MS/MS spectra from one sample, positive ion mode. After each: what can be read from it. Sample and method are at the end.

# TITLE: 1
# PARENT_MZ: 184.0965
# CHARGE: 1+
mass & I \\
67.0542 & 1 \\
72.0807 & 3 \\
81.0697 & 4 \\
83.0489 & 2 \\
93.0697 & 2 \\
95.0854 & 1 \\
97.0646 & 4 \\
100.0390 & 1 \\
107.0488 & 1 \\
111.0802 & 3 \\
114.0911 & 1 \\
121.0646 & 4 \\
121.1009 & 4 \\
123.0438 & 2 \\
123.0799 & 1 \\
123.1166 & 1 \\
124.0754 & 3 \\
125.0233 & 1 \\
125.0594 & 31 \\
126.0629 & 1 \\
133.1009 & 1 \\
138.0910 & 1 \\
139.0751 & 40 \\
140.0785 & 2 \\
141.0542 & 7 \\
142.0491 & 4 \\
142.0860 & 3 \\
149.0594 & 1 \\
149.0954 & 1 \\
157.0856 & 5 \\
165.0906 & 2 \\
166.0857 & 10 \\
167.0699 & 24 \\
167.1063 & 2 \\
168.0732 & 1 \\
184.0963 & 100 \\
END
C9H14NO3+; most likely C9H13NO3 as [M+H]+. No structure assigned. Confidence 0.91. Eluted at 4.6 min.
Candidates for C9H13NO3 [M+H]+, with the chance of each: 3-Aipta, CC(=O)C1=C(O)C(C(C)C)NC1=O 0.15; not listed 0.85
Peak assignments: 184.0963 = C9H14NO3+ precursor; 167.0699 = C9H11O3+ (NH3 lost); 166.0857 = C9H12NO2+ (H2O lost); 157.0856 = C8H13O3+ (HCN lost); 142.0860 = C7H12NO2+ (C2H2O lost); 142.0491 = C6H8NO3+ (C3H6 lost); 141.0542 = C7H9O3+ (C2H5N lost); 139.0751 = C8H11O2+ (CH3NO lost); 125.0594 = C7H9O2+ (C2H5NO lost); 124.0754 = C7H10NO+ (C2H4O2 lost); 123.0438 = C7H7O2+ (C2H7NO lost); 121.0646 = C8H9O+ (CH5NO2 lost); 111.0802 = C7H11O+ (C2H3NO2 lost); 97.0646 = C6H9O+ (C3H5NO2 lost); 93.0697 = C7H9+ (C2H5NO3 lost); 83.0489 = C5H7O+; 81.0697 = C6H9+; 72.0807 = C4H10N+

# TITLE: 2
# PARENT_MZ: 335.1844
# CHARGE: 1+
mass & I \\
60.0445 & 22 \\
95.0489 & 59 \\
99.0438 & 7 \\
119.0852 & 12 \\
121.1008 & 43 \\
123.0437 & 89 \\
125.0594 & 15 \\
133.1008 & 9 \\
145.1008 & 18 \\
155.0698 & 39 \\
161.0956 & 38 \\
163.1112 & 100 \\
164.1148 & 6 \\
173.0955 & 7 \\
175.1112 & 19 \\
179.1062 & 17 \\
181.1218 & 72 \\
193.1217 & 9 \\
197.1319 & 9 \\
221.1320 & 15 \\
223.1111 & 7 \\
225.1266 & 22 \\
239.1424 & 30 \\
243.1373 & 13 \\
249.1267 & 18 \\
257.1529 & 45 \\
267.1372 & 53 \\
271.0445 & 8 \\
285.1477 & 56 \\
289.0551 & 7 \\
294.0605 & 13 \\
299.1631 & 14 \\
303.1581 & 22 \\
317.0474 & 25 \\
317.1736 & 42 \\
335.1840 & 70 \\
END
Ion formula C19H27O5+; adduct and structure open. Confidence 1.00. Eluted at 4.6 min.
Peak assignments: 335.1840 = C19H27O5+ precursor; 317.1736 = C19H25O4+ (H2O lost); 303.1581 = C18H23O4+ (CH4O lost); 299.1631 = C19H23O3+ (2 H2O lost); 285.1477 = C18H21O3+ (CH6O2 lost); 267.1372 = C18H19O2+ (CH8O3 lost); 257.1529 = C17H21O2+ (C2H6O3 lost); 249.1267 = C18H17O+ (CH10O4 lost); 243.1373 = C16H19O2+ (C3H8O3 lost); 239.1424 = C17H19O+ (C2H8O4 lost); 225.1266 = C16H17O+; 223.1111 = C16H15O+; 221.1320 = C17H17+; 197.1319 = C15H17+; 193.1217 = C12H17O2+; 181.1218 = C11H17O2+; 179.1062 = C11H15O2+; 175.1112 = C12H15O+; 173.0955 = C12H13O+; 163.1112 = C11H15O+; 161.0956 = C11H13O+; 155.0698 = C8H11O3+; 145.1008 = C11H13+; 133.1008 = C10H13+; 125.0594 = C7H9O2+; 123.0437 = C7H7O2+; 121.1008 = C9H13+; 119.0852 = C9H11+; 99.0438 = C5H7O2+; 95.0489 = C6H7O+

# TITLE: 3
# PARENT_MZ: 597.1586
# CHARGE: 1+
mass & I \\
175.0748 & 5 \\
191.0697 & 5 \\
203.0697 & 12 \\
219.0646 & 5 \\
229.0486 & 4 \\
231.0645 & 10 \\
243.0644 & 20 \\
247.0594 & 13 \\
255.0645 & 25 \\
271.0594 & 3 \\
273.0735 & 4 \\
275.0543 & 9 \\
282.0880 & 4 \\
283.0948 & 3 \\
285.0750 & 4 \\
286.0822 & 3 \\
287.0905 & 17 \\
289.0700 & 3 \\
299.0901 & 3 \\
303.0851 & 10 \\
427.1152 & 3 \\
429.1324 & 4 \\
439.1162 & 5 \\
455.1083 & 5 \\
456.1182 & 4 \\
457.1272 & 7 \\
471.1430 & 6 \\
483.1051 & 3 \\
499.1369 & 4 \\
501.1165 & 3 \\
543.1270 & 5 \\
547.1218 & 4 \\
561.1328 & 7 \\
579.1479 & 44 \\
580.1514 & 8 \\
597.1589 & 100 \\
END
Ion formula C30H29O13+; adduct and structure open. Confidence 0.93. Eluted at 4.7 min.
Peak assignments: 597.1589 = C30H29O13+ precursor; 579.1479 = C30H27O12+ (H2O lost); 547.1218 = C29H23O11+ (CH6O2 lost); 543.1270 = C30H23O10+ (3 H2O lost); 501.1165 = C28H21O9+ (C2H8O4 lost); 499.1369 = C29H23O8+ (CH6O5 lost); 483.1051 = C28H19O8+; 471.1430 = C28H23O7+; 457.1272 = C27H21O7+; 439.1162 = C27H19O6+; 429.1324 = C26H21O6+; 427.1152 = C26H19O6+; 303.0851 = C16H15O6+; 299.0901 = C17H15O5+; 289.0700 = C15H13O6+; 287.0905 = C16H15O5+; 285.0750 = C16H13O5+; 283.0948 = C17H15O4+; 275.0543 = C14H11O6+; 271.0594 = C15H11O5+; 255.0645 = C15H11O4+; 247.0594 = C13H11O5+; 243.0644 = C14H11O4+; 231.0645 = C13H11O4+; 229.0486 = C13H9O4+; 219.0646 = C12H11O4+; 203.0697 = C12H11O3+; 191.0697 = C11H11O3+; 175.0748 = C11H11O2+

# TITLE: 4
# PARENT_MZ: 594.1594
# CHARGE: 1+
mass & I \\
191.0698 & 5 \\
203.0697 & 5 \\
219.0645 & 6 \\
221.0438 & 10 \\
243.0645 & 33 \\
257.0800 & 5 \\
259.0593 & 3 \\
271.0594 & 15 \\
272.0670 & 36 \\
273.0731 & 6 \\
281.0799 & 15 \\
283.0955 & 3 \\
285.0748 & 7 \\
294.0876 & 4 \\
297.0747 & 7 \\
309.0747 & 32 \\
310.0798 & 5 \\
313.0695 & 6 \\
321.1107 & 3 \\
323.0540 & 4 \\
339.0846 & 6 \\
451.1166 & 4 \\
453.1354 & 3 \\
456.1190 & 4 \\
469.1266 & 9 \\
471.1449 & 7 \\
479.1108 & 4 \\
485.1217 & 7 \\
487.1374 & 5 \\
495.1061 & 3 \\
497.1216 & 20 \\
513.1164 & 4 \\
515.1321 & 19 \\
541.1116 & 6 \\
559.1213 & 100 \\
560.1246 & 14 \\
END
C30H28NO12+; most likely C30H24O12 as [M+NH4]+. No structure assigned. Confidence 0.97. Eluted at 4.7 min.
Candidates for C30H24O12 [M+NH4]+, with the chance of each: COc1cc(O)c2c(c1)C1=C(c3c(O)c(O)cc(C)c3-c3cc(OC)cc(O)c3C(=O)O)C(=O)C(O)=CC1(C)OC2=O 0.20; COc1cc(O)c2c(c1)C1=CC(=O)C3(O)Oc4c(O)cc(C)c(-c5cc(OC)cc(O)c5C(=O)O)c4C3C1(C)OC2=O (in silico) 0.03; not listed 0.77
Peak assignments: 559.1213 = C30H23O11+ (H2O + NH3 lost); 541.1116 = C30H21O10+ (2 H2O + NH3 lost); 515.1321 = C29H23O9+ (CH5NO3 lost); 513.1164 = C29H21O9+ (CH7NO3 lost); 497.1216 = C29H21O8+ (CH7NO4 lost); 487.1374 = C28H23O8+; 485.1217 = C28H21O8+; 479.1108 = C29H19O7+; 469.1266 = C28H21O7+; 451.1166 = C28H19O6+; 339.0846 = C19H15O6+; 323.0540 = C18H11O6+; 313.0695 = C17H13O6+; 309.0747 = C18H13O5+; 297.0747 = C17H13O5+; 285.0748 = C16H13O5+; 281.0799 = C17H13O4+; 272.0670 = C15H12O5+•; 271.0594 = C15H11O5+; 257.0800 = C15H13O4+; 243.0645 = C14H11O4+; 221.0438 = C11H9O5+; 219.0645 = C12H11O4+; 203.0697 = C12H11O3+; 191.0698 = C11H11O3+

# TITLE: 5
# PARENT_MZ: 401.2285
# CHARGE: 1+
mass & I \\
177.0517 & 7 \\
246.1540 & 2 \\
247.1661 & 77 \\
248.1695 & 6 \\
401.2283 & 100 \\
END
C22H34NaO5+; most likely C22H34O5 as [M+Na]+. No structure assigned. Class: Prenol lipids. Confidence 1.00. Eluted at 4.8 min.
Candidates for C22H34O5 [M+Na]+, with the chance of each: Tricycloalternarene 7b, COC1CCC2=C(CC3C(C(C)CCC(O)C(C)(C)O)=CCC3(C)O2)C1=O 0.09; Tricycloalternarene 7a, COC1CCC(=O)C2=C1OC1(C)CC=C(C(C)CCC(O)C(C)(C)O)C1C2 0.07; not listed 0.84
Peak assignments: 401.2283 = C22H34NaO5+ precursor; 247.1661 = C14H24NaO2+; 177.0517 = C8H10NaO3+

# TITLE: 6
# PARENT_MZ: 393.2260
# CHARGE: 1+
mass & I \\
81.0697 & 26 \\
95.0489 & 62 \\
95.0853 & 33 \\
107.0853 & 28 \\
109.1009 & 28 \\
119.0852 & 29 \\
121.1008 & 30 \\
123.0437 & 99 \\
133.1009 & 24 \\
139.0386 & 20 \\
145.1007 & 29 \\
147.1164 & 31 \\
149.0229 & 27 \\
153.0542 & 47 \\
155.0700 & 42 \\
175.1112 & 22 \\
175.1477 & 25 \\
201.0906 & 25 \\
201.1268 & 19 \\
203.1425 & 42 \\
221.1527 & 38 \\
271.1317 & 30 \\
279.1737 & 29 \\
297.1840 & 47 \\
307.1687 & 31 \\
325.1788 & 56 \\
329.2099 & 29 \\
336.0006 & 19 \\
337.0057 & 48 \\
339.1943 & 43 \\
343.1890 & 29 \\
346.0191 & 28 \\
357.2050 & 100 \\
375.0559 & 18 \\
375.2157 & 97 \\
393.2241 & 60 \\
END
Ion formula C22H33O6+; adduct and structure open. Confidence 1.00. Eluted at 4.8 min.
Peak assignments: 393.2241 = C22H33O6+ precursor; 375.2157 = C22H31O5+ (H2O lost); 357.2050 = C22H29O4+ (2 H2O lost); 343.1890 = C21H27O4+ (CH6O2 lost); 339.1943 = C22H27O3+ (3 H2O lost); 329.2099 = C21H29O3+ (CH2O2 + H2O lost); 325.1788 = C21H25O3+ (CH8O3 lost); 307.1687 = C21H23O2+ (CH10O4 lost); 297.1840 = C20H25O2+ (C2H8O4 lost); 279.1737 = C20H23O+; 221.1527 = C14H21O2+; 203.1425 = C14H19O+; 201.1268 = C14H17O+; 201.0906 = C13H13O2+; 175.1477 = C13H19+; 175.1112 = C12H15O+; 155.0700 = C8H11O3+; 153.0542 = C8H9O3+; 149.0229 = C8H5O3+; 147.1164 = C11H15+; 145.1007 = C11H13+; 139.0386 = C7H7O3+; 133.1009 = C10H13+; 123.0437 = C7H7O2+; 121.1008 = C9H13+; 119.0852 = C9H11+; 109.1009 = C8H13+; 107.0853 = C8H11+; 95.0853 = C7H11+; 95.0489 = C6H7O+; 81.0697 = C6H9+

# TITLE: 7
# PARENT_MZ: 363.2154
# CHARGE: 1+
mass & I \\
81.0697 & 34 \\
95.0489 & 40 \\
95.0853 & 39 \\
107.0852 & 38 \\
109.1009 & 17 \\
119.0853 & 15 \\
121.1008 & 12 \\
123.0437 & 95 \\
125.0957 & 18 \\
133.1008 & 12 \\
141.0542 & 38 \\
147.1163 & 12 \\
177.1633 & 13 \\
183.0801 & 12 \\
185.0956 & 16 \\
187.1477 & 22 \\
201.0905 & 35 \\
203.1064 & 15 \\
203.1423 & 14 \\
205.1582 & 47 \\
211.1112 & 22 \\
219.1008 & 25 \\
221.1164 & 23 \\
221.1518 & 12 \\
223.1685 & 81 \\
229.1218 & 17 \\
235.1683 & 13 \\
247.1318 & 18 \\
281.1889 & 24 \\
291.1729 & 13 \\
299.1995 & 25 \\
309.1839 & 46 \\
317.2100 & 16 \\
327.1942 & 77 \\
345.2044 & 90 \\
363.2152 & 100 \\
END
Ion formula C21H31O5+; adduct and structure open. Confidence 1.00. Eluted at 4.8 min.
Peak assignments: 363.2152 = C21H31O5+ precursor; 345.2044 = C21H29O4+ (H2O lost); 327.1942 = C21H27O3+ (2 H2O lost); 317.2100 = C20H29O3+ (CH2O2 lost); 309.1839 = C21H25O2+ (3 H2O lost); 299.1995 = C20H27O2+ (CH2O2 + H2O lost); 291.1729 = C21H23O+ (H8O4 lost); 281.1889 = C20H25O+ (CH6O4 lost); 247.1318 = C15H19O3+; 235.1683 = C15H23O2+; 229.1218 = C15H17O2+; 223.1685 = C14H23O2+; 221.1164 = C13H17O3+; 219.1008 = C13H15O3+; 205.1582 = C14H21O+; 203.1423 = C14H19O+; 203.1064 = C13H15O2+; 201.0905 = C13H13O2+; 187.1477 = C14H19+; 185.0956 = C13H13O+; 183.0801 = C13H11O+; 177.1633 = C13H21+; 147.1163 = C11H15+; 141.0542 = C7H9O3+; 133.1008 = C10H13+; 125.0957 = C8H13O+; 123.0437 = C7H7O2+; 121.1008 = C9H13+; 119.0853 = C9H11+; 109.1009 = C8H13+; 107.0852 = C8H11+; 95.0853 = C7H11+; 95.0489 = C6H7O+; 81.0697 = C6H9+

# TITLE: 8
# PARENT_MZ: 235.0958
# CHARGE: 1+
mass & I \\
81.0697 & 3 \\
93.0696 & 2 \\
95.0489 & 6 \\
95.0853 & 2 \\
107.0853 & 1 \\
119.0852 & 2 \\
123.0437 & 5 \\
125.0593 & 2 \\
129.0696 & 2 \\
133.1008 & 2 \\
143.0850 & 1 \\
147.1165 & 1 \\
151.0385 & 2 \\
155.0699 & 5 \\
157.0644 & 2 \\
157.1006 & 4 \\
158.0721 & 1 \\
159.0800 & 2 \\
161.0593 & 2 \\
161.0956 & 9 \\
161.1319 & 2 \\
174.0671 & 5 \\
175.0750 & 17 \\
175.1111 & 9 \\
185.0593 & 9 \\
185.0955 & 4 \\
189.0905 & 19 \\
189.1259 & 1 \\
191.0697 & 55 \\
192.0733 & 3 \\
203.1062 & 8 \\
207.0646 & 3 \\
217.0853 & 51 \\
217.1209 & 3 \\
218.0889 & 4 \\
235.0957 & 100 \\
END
C13H15O4+; most likely C13H14O4 as [M+H]+. No structure assigned. Confidence 0.82. Eluted at 4.8 min.
Peak assignments: 235.0957 = C13H15O4+ precursor; 217.0853 = C13H13O3+ (H2O lost); 207.0646 = C11H11O4+ (C2H4 lost); 191.0697 = C11H11O3+ (C2H4O lost); 189.0905 = C12H13O2+ (CH2O2 lost); 185.0593 = C12H9O2+ (CH6O2 lost); 175.0750 = C11H11O2+ (C2H4O2 lost); 161.0956 = C11H13O+ (C2H2O3 lost); 157.1006 = C12H13+ (CH2O4 lost); 155.0699 = C8H11O3+ (C5H4O lost); 151.0385 = C8H7O3+ (C5H8O lost); 129.0696 = C10H9+; 123.0437 = C7H7O2+; 95.0489 = C6H7O+; 81.0697 = C6H9+

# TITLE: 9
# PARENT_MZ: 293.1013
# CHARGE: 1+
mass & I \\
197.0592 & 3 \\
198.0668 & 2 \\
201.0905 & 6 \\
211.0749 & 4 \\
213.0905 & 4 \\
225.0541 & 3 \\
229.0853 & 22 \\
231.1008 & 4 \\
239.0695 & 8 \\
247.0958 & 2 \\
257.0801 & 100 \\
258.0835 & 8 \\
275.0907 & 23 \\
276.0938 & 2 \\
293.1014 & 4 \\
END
Neutral formula C15H16O6 ([M+H]+); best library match Altenuene, SMILES c1c(OC)cc2c(c1O)C(=O)OC1(C)CC(O)C(O)C=C21. Eluted at 4.8 min.
Peak assignments: 293.1014 = C15H17O6+ precursor; 275.0907 = C15H15O5+ (H2O lost); 257.0801 = C15H13O4+ (2 H2O lost); 247.0958 = C14H15O4+ (CH2O2 lost); 239.0695 = C15H11O3+ (3 H2O lost); 231.1008 = C14H15O3+ (CH2O3 lost); 229.0853 = C14H13O3+ (CH2O2 + H2O lost); 225.0541 = C14H9O3+ (CH8O3 lost); 213.0905 = C14H13O2+ (CH4O4 lost); 211.0749 = C14H11O2+ (CH6O4 lost); 201.0905 = C13H13O2+ (C2H4O4 lost); 197.0592 = C13H9O2+ (C2H8O4 lost)

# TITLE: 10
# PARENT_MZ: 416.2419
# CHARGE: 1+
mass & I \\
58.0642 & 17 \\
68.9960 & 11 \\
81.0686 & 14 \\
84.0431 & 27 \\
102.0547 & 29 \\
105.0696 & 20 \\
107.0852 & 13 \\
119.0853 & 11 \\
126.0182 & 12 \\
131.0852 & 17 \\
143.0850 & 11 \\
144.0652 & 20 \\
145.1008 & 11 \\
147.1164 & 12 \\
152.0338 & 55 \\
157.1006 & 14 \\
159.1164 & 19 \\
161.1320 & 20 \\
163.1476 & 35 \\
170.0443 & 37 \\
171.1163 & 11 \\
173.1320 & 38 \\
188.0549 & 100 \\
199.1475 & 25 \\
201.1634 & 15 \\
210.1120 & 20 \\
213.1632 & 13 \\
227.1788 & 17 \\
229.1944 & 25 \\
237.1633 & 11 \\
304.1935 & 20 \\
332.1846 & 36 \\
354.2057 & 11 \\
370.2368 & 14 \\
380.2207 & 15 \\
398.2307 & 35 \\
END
C24H34NO5+; most likely C24H33NO5 as [M+H]+. No structure assigned. Confidence 0.94. Eluted at 4.8 min.
Peak assignments: 398.2307 = C24H32NO4+ (H2O lost); 380.2207 = C24H30NO3+ (2 H2O lost); 370.2368 = C23H32NO3+ (CH2O2 lost); 354.2057 = C22H28NO3+ (C2H6O2 lost); 332.1846 = C19H26NO4+ (C5H8O lost); 237.1633 = C18H21+; 229.1944 = C17H25+; 227.1788 = C17H23+; 213.1632 = C16H21+; 210.1120 = C11H16NO3+; 201.1634 = C15H21+; 199.1475 = C15H19+; 188.0549 = C7H10NO5+; 173.1320 = C13H17+; 171.1163 = C13H15+; 170.0443 = C7H8NO4+; 163.1476 = C12H19+; 161.1320 = C12H17+; 159.1164 = C12H15+; 157.1006 = C12H13+; 152.0338 = C7H6NO3+; 147.1164 = C11H15+; 145.1008 = C11H13+; 144.0652 = C6H10NO3+; 143.0850 = C11H11+; 131.0852 = C10H11+; 126.0182 = C5H4NO3+; 119.0853 = C9H11+; 107.0852 = C8H11+; 105.0696 = C8H9+; 102.0547 = C4H8NO2+; 68.9960 = C3HO2+; 58.0642 = C3H8N+

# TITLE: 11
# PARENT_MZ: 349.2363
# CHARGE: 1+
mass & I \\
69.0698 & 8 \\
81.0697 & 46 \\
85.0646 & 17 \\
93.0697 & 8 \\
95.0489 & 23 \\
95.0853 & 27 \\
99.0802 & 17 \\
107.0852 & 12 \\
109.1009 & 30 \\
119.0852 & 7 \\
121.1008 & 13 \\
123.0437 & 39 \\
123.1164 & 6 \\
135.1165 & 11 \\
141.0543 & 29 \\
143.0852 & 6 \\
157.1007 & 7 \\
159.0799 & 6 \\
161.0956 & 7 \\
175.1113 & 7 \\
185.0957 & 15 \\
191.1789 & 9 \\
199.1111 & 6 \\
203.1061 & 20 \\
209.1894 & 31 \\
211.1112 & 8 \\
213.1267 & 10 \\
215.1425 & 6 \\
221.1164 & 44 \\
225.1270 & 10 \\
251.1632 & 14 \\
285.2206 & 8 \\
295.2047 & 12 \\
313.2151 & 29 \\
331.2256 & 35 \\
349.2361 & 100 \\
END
Ion formula C21H33O4+; adduct and structure open. Class: Prenol lipids. Confidence 1.00. Eluted at 4.8 min.
Peak assignments: 349.2361 = C21H33O4+ precursor; 331.2256 = C21H31O3+ (H2O lost); 313.2151 = C21H29O2+ (2 H2O lost); 295.2047 = C21H27O+ (3 H2O lost); 285.2206 = C20H29O+ (CH2O2 + H2O lost); 251.1632 = C15H23O3+ (C6H10O lost); 221.1164 = C13H17O3+; 215.1425 = C15H19O+; 209.1894 = C14H25O+; 203.1061 = C13H15O2+; 191.1789 = C14H23+; 185.0957 = C13H13O+; 175.1113 = C12H15O+; 161.0956 = C11H13O+; 159.0799 = C11H11O+; 157.1007 = C12H13+; 143.0852 = C11H11+; 141.0543 = C7H9O3+; 135.1165 = C10H15+; 123.1164 = C9H15+; 123.0437 = C7H7O2+; 121.1008 = C9H13+; 119.0852 = C9H11+; 109.1009 = C8H13+; 107.0852 = C8H11+; 99.0802 = C6H11O+; 95.0853 = C7H11+; 95.0489 = C6H7O+; 93.0697 = C7H9+; 85.0646 = C5H9O+; 81.0697 = C6H9+; 69.0698 = C5H9+

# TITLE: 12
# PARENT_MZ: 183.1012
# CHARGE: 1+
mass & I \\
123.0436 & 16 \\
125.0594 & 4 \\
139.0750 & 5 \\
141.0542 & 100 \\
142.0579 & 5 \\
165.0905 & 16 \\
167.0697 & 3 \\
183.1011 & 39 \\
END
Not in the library, but it fragments like 2-Methyl-5-(prop-1-en-2-yl)cyclohex-3-enone (C=C(C)C1C=CC(C)C(=O)C1) offset by +31.9898 = +O2. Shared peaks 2, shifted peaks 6. Likely C10H14O3, observed as [M+H]+. Suggests two more oxygens. The link is tentative. Eluted at 4.9 min.
Peak assignments: 183.1011 = C10H15O3+ precursor; 165.0905 = C10H13O2+ (H2O lost); 141.0542 = C7H9O3+ (C3H6 lost); 139.0750 = C8H11O2+ (C2H4O lost); 125.0594 = C7H9O2+ (C3H6O lost); 123.0436 = C7H7O2+ (C3H8O lost)

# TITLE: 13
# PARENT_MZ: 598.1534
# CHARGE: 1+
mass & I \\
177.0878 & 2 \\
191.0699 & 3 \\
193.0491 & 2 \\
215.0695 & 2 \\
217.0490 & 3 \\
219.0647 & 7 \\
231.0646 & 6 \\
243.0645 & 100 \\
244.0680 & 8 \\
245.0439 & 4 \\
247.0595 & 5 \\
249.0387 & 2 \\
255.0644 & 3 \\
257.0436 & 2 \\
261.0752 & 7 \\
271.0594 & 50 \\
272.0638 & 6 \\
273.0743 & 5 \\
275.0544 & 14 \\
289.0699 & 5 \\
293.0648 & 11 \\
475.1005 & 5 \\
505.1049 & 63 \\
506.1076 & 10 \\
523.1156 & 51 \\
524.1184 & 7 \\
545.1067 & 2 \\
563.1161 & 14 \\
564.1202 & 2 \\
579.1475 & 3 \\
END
C29H28NO13+; most likely C29H24O13 as [M+NH4]+. No structure assigned. Confidence 0.94. Eluted at 4.9 min.
Peak assignments: 563.1161 = C29H23O12+ (H2O + NH3 lost); 475.1005 = C26H19O9+; 293.0648 = C14H13O7+; 289.0699 = C15H13O6+; 275.0544 = C14H11O6+; 273.0743 = C15H13O5+; 271.0594 = C15H11O5+; 261.0752 = C14H13O5+; 247.0595 = C13H11O5+; 245.0439 = C13H9O5+; 243.0645 = C14H11O4+; 231.0646 = C13H11O4+; 219.0647 = C12H11O4+

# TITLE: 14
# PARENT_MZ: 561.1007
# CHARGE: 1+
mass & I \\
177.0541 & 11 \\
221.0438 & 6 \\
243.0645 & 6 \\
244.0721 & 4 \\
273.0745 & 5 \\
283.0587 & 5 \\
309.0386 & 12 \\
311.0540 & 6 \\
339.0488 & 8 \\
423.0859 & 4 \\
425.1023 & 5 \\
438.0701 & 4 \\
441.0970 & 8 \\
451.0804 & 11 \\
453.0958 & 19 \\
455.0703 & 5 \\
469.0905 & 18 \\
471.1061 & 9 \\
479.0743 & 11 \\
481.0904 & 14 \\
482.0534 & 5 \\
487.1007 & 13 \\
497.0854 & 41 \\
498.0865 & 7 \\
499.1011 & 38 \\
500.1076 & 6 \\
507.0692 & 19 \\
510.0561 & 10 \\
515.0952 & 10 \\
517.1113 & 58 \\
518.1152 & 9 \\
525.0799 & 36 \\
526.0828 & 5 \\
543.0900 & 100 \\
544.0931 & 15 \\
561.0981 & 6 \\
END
Ion formula C29H21O12+; adduct and structure open. Confidence 0.93. Eluted at 4.9 min.
Peak assignments: 561.0981 = C29H21O12+ precursor; 543.0900 = C29H19O11+ (H2O lost); 525.0799 = C29H17O10+ (2 H2O lost); 517.1113 = C28H21O10+ (CO2 lost); 515.0952 = C28H19O10+ (CH2O2 lost); 507.0692 = C29H15O9+ (3 H2O lost); 499.1011 = C28H19O9+ (CH2O3 lost); 497.0854 = C28H17O9+ (CH2O2 + H2O lost); 487.1007 = C27H19O9+ (C2H2O3 lost); 481.0904 = C28H17O8+ (CH4O4 lost); 479.0743 = C28H15O8+ (CH6O4 lost); 471.1061 = C27H19O8+ (C2H2O4 lost); 469.0905 = C27H17O8+ (C2H4O4 lost); 453.0958 = C27H17O7+; 451.0804 = C27H15O7+; 441.0970 = C26H17O7+; 425.1023 = C26H17O6+; 423.0859 = C26H15O6+; 339.0488 = C18H11O7+; 311.0540 = C17H11O6+; 309.0386 = C17H9O6+; 283.0587 = C16H11O5+; 273.0745 = C15H13O5+; 243.0645 = C14H11O4+; 221.0438 = C11H9O5+; 177.0541 = C10H9O3+

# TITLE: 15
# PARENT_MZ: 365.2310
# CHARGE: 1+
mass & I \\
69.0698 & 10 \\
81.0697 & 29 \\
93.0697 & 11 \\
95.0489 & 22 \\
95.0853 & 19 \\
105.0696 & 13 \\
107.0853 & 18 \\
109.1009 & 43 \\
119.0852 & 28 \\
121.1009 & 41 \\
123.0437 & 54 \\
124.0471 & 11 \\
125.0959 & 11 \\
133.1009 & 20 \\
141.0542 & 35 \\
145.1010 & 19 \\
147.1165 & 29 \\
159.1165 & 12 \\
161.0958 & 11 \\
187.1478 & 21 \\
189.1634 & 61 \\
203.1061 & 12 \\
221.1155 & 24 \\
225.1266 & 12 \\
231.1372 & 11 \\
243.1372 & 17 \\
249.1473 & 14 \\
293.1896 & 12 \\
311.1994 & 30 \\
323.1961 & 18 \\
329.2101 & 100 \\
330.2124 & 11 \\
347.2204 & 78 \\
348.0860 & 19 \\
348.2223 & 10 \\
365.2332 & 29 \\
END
Ion formula C21H33O5+; adduct and structure open. Confidence 1.00. Eluted at 4.9 min.
Peak assignments: 365.2332 = C21H33O5+ precursor; 347.2204 = C21H31O4+ (H2O lost); 329.2101 = C21H29O3+ (2 H2O lost); 311.1994 = C21H27O2+ (3 H2O lost); 293.1896 = C21H25O+ (H8O4 lost); 249.1473 = C15H21O3+; 231.1372 = C15H19O2+; 203.1061 = C13H15O2+; 189.1634 = C14H21+; 187.1478 = C14H19+; 161.0958 = C11H13O+; 159.1165 = C12H15+; 147.1165 = C11H15+; 145.1010 = C11H13+; 141.0542 = C7H9O3+; 133.1009 = C10H13+; 125.0959 = C8H13O+; 123.0437 = C7H7O2+; 121.1009 = C9H13+; 119.0852 = C9H11+; 109.1009 = C8H13+; 107.0853 = C8H11+; 105.0696 = C8H9+; 95.0853 = C7H11+; 95.0489 = C6H7O+; 93.0697 = C7H9+; 81.0697 = C6H9+; 69.0698 = C5H9+

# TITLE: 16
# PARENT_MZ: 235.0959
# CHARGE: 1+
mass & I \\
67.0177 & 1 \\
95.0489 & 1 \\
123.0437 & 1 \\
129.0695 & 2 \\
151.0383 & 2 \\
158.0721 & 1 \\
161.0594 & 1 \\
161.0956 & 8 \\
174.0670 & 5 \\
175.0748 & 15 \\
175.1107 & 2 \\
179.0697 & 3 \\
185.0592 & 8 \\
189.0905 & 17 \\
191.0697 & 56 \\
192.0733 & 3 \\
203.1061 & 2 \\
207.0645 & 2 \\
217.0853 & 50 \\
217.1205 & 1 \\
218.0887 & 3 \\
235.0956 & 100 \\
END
C13H15O4+; most likely C13H14O4 as [M+H]+. No structure assigned. Confidence 0.83. Eluted at 4.9 min.
Peak assignments: 235.0956 = C13H15O4+ precursor; 217.0853 = C13H13O3+ (H2O lost); 207.0645 = C11H11O4+ (C2H4 lost); 191.0697 = C11H11O3+ (C2H4O lost); 189.0905 = C12H13O2+ (CH2O2 lost); 185.0592 = C12H9O2+ (CH6O2 lost); 179.0697 = C10H11O3+ (C3H4O lost); 175.0748 = C11H11O2+ (C2H4O2 lost); 161.0956 = C11H13O+ (C2H2O3 lost)

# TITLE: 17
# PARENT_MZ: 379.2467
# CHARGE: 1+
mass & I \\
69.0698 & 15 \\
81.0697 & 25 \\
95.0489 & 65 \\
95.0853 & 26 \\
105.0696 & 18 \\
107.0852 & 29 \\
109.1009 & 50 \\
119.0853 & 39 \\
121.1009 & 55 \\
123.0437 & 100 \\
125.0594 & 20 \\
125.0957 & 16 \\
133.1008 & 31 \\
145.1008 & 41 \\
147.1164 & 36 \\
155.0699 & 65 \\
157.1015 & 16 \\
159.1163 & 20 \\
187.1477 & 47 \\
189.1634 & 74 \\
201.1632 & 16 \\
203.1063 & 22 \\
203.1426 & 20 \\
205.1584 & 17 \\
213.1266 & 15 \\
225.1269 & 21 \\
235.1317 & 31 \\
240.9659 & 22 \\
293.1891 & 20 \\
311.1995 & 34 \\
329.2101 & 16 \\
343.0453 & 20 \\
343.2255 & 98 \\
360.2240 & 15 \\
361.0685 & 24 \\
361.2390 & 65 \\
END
Ion formula C22H35O5+; adduct and structure open. Class: Prenol lipids. Confidence 1.00. Eluted at 5.0 min.
Peak assignments: 343.2255 = C22H31O3+ (2 H2O lost); 329.2101 = C21H29O3+ (CH6O2 lost); 311.1995 = C21H27O2+ (CH8O3 lost); 293.1891 = C21H25O+ (CH10O4 lost); 235.1317 = C14H19O3+; 205.1584 = C14H21O+; 203.1426 = C14H19O+; 203.1063 = C13H15O2+; 201.1632 = C15H21+; 189.1634 = C14H21+; 187.1477 = C14H19+; 159.1163 = C12H15+; 157.1015 = C12H13+; 155.0699 = C8H11O3+; 147.1164 = C11H15+; 145.1008 = C11H13+; 133.1008 = C10H13+; 125.0957 = C8H13O+; 125.0594 = C7H9O2+; 123.0437 = C7H7O2+; 121.1009 = C9H13+; 119.0853 = C9H11+; 109.1009 = C8H13+; 107.0852 = C8H11+; 105.0696 = C8H9+; 95.0853 = C7H11+; 95.0489 = C6H7O+; 81.0697 = C6H9+; 69.0698 = C5H9+

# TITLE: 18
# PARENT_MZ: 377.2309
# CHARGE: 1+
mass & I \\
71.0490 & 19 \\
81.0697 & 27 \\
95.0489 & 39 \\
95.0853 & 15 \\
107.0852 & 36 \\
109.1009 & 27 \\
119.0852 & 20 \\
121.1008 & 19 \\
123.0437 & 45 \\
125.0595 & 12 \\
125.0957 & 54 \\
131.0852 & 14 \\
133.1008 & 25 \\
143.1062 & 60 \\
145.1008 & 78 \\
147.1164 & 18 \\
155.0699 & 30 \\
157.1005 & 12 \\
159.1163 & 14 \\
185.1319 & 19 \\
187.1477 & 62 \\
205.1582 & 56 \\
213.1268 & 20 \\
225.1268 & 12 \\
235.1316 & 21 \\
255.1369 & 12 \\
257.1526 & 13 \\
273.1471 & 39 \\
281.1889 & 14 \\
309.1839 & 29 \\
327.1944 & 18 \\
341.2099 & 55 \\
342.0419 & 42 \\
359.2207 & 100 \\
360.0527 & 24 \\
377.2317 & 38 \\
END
Ion formula C22H33O5+; adduct and structure open. Confidence 1.00. Eluted at 5.0 min.
Peak assignments: 377.2317 = C22H33O5+ precursor; 359.2207 = C22H31O4+ (H2O lost); 341.2099 = C22H29O3+ (2 H2O lost); 327.1944 = C21H27O3+ (CH6O2 lost); 309.1839 = C21H25O2+ (CH8O3 lost); 281.1889 = C20H25O+ (C2H8O4 lost); 273.1471 = C17H21O3+; 257.1526 = C17H21O2+; 235.1316 = C14H19O3+; 213.1268 = C15H17O+; 205.1582 = C14H21O+; 187.1477 = C14H19+; 185.1319 = C14H17+; 159.1163 = C12H15+; 157.1005 = C12H13+; 155.0699 = C8H11O3+; 147.1164 = C11H15+; 145.1008 = C11H13+; 143.1062 = C8H15O2+; 133.1008 = C10H13+; 131.0852 = C10H11+; 125.0957 = C8H13O+; 125.0595 = C7H9O2+; 123.0437 = C7H7O2+; 121.1008 = C9H13+; 119.0852 = C9H11+; 109.1009 = C8H13+; 107.0852 = C8H11+; 95.0853 = C7H11+; 95.0489 = C6H7O+; 81.0697 = C6H9+; 71.0490 = C4H7O+

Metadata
Source: Alternaria
MS platform: Q Exactive
Study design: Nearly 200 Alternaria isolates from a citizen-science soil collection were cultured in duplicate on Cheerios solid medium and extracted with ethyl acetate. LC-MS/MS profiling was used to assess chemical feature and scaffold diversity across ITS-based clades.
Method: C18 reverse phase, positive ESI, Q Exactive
Time: 3 weeks
Material: fungal culture extract
Extract: ethyl acetate
Project: Chemical and Genetic Fungal Diversity
Accession: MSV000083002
